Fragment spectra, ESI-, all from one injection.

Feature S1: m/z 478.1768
358.134	100
478.175	66	C17H28N5O11- (precursor)
196.071	42
328.133	30	C10H22N3O9-
241.043	26
258.075	24
211.035	22	C8H7N2O5-
228.063	14	C8H10N3O5-
359.132	8
161.059	8
Interpretation: Ion C17H28N5O11-, likely [M-H]- of C17H29N5O11; structure open. Confidence 0.93. Retention 7.2 min.

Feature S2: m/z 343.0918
78.958	100	O3P-
171.005	94
214.051	54
152.997	26	C3H6O5P-
140.016	14
343.091	11	C10H20N2O9P- (precursor)
178.883	7
325.081	7	C10H18N2O8P- (H2O lost)
96.972	5
281.097	4
Interpretation: Ion C10H20N2O9P-, likely [M-H]- of C10H21N2O9P; structure open. Confidence 0.97. Retention 7.2 min.
Chance of each structure for C10H21N2O9P [M-H]-: NC(CCC(=O)NCCOP(=O)(O)OCC(O)CO)C(=O)O (in silico) (20%); NC(=O)CCC(NCCOP(=O)(O)OCC(O)CO)C(=O)O (in silico) (3%); other (77%)

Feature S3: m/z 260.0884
113.035	100	C4H5N2O2-
78.958	92
102.057	42	C4H8NO2-
128.035	33	C5H6NO3-
42.000	19	CNO-
114.022	15
96.010	10	C4H2NO2-
146.044	8
199.067	8
96.972	6
Interpretation: Ion C9H14N3O6-, likely [M-H]- of C9H15N3O6; structure open. Confidence 0.94. Retention 7.2 min.
Chance of each structure for C9H15N3O6 [M-H]-: Asn-Glu, NC(=O)CC(N)C(=O)NC(CCC(=O)O)C(=O)O (34%); other (66%)

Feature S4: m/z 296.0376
120.010	100
175.019	88	C5H7N2O3S-
85.041	28	C3H5N2O-
102.001	24	C3H4NOS-
143.045	23	C5H7N2O3-
97.037	11
99.058	11
74.009	11
41.998	9
86.024	9	C3H4NO2-
Interpretation: Formula C8H15N3O5S2, ion [M-H]-. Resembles Cystinylglycine (NC(CSSCC(N)C(=O)NCC(=O)O)C(=O)O) but not peak for peak; possibly an isomer. Retention 7.2 min.

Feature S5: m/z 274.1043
145.061	100	C5H9N2O3-
127.051	93	C5H7N2O2-
128.032	43
102.056	19	C4H8NO2-
84.045	15	C4H6NO-
109.045	15
115.087	11	C5H11N2O-
194.096	11
42.001	8
70.033	8
Interpretation: Ion C10H16N3O6-, likely [M-H]- of C10H17N3O6; structure open. Confidence 0.94. Retention 7.2 min.

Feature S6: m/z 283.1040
154.062	100	C6H8N3O2-
128.035	14	C5H6NO3-
127.050	11	C5H7N2O2-
93.047	9	C5H5N2-
110.072	9	C5H8N3-
109.045	7
137.034	7	C6H5N2O2-
145.059	5
167.043	5
67.033	3
Interpretation: Ion C11H15N4O5-, likely [M-H]- of C11H16N4O5; structure open. Class: Carboxylic acids and derivatives. Confidence 0.99. Retention 7.2 min.
Chance of each structure for C11H16N4O5 [M-H]-: gamma-Glu-His, NC(CCC(=O)NC(Cc1cnc[nH]1)C(=O)O)C(=O)O (50%); other (50%)

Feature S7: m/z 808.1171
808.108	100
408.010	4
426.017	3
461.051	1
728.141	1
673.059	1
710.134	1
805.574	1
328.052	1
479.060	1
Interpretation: Tentative: Acetyl-CoA (C23H38N7O17P3S, [M-H]-), CC(=O)SCCNC(=O)CCNC(=O)C(O)C(C)(C)COP(=O)(O)OP(=O)(O)OCC1OC(n2cnc3c(N)ncnc32)C(O)C1OP(=O)(O)O, or a close isomer. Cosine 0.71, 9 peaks. Retention 7.2 min.

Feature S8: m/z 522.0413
254.949	100
522.044	88	C15H18N5O12P2- (precursor)
408.013	73
272.958	35
328.047	28
78.960	20	O3P-
426.020	17
158.924	12
192.988	8
134.051	4
Interpretation: Ion C15H18N5O12P2-, likely [M-H]- of C15H19N5O12P2; structure open. Class: Purine nucleotides. Confidence 0.99. Retention 7.2 min.
Chance of each structure for C15H19N5O12P2 [M-H]-: Nc1ncnc2c1ncn2C1OC(COP(=O)(O)OP(=O)(O)OCC2C=CC(=O)O2)C(O)C1O (in silico) (16%); other (84%)

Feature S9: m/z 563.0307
346.051	100	C9H17NO11P-
563.033	92	C15H21N2O17P2- (precursor)
323.027	66
558.067	65
384.982	56
402.990	38
239.001	15
211.003	13
272.951	10
305.023	10
Interpretation: Ion C15H21N2O17P2-, likely [M-H]- of C15H22N2O17P2; structure open. Class: Pyrimidine nucleotides. Confidence 0.92. Retention 7.2 min.
Chance of each structure for C15H22N2O17P2 [M-H]-: O=CC1OC(OP(=O)(O)OP(=O)(O)OCC2OC(n3ccc(=O)[nH]c3=O)C(O)C2O)C(O)C(O)C1O (30%); other (70%)

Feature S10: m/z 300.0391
96.960	100	HO4S-
300.038	79	C8H14NO9S- (precursor)
100.042	29	C4H6NO2-
179.997	22	C4H6NO5S-
59.016	14
80.966	13	HO3S-
101.022	8
89.023	7	C3H5O3-
119.038	6
79.960	5
Interpretation: Ion C8H14NO9S-, likely [M-H]- of C8H15NO9S; structure open. Confidence 0.98. Retention 7.3 min.
Chance of each structure for C8H15NO9S [M-H]-: CC(=O)NC1C(O)OC(CO)C(OS(=O)(=O)O)C1O (22%); CC(=O)NC1C(OS(=O)(=O)O)OC(CO)C(O)C1O (12%); N-Acetylglucosamine 6-sulfate, CC(=O)NC1C(O)OC(COS(=O)(=O)O)C(O)C1O (3%); other (63%)

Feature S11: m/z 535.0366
323.027	100
535.033	12	C14H21N2O16P2- (precursor)
384.979	5
78.958	4	O3P-
211.000	4
290.963	3
96.968	3
280.023	2
402.993	1
272.955	1
Interpretation: Ion C14H21N2O16P2-, likely [M-H]- of C14H22N2O16P2; structure open. Confidence 1.00. Retention 7.4 min.
Chance of each structure for C14H22N2O16P2 [M-H]-: UDP-xylose, O=c1nc(O)ccn1C1OC(COP(=O)(O)OP(=O)(O)OC2OCC(O)C(O)C2O)C(O)C1O (30%); O=c1ccn(C2OC(COP(=O)(O)OP(=O)(O)OC3OC(CO)C(O)C3O)C(O)C2O)c(=O)[nH]1 (21%); Uridine 5'-(alpha-apio-furanosyl pyrophosphate), O=c1ccn(C2OC(COP(=O)(O)OP(=O)(O)OC3OCC(O)(CO)C3O)C(O)C2O)c(=O)[nH]1 (7%); O=c1ccn(C2OC(COP(=O)(O)OP(=O)(O)OCC3OC(O)C(O)C3O)C(O)C2O)c(=O)[nH]1 (3%); other (39%)

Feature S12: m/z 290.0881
87.010	100	C3H3O3-
58.029	48	C2H4NO-
55.019	36	C3H3O-
59.013	36	C2H3O2-
43.019	24	C2H3O-
69.033	24	C4H5O-
71.018	24
74.025	24	C2H4NO2-
96.054	24
108.042	24
Interpretation: Composition C11H16NO8-; not identified further. Confidence 0.98. Retention 7.5 min.
Chance of each structure for C11H17NO8 [M-H]-: 5-N-Acetyl-2-deoxy-2,3-didehydro-neuraminic acid, CC(=O)NC1C(O)C=C(C(=O)O)OC1C(O)C(O)CO (33%); C=C(OC1C(O)C(CO)OC(O)C1NC(C)=O)C(=O)O (14%); N-acetyl-2,7-anhydro-alpha-neuraminic acid, CC(=O)NC1C(O)CC2(C(=O)O)OC(C(O)CO)C1O2 (12%); CC(=O)NC1C=C(C(=O)O)OC(C(O)C(O)CO)C1O (10%); other (31%)

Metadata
Organism or sample type: Homo sapiens
Acquired on: ABI Sciex 6600 TripleTOF
Material: Cultured cells
Strain: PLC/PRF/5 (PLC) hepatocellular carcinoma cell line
Genotype: circLARP2 knockout
Sample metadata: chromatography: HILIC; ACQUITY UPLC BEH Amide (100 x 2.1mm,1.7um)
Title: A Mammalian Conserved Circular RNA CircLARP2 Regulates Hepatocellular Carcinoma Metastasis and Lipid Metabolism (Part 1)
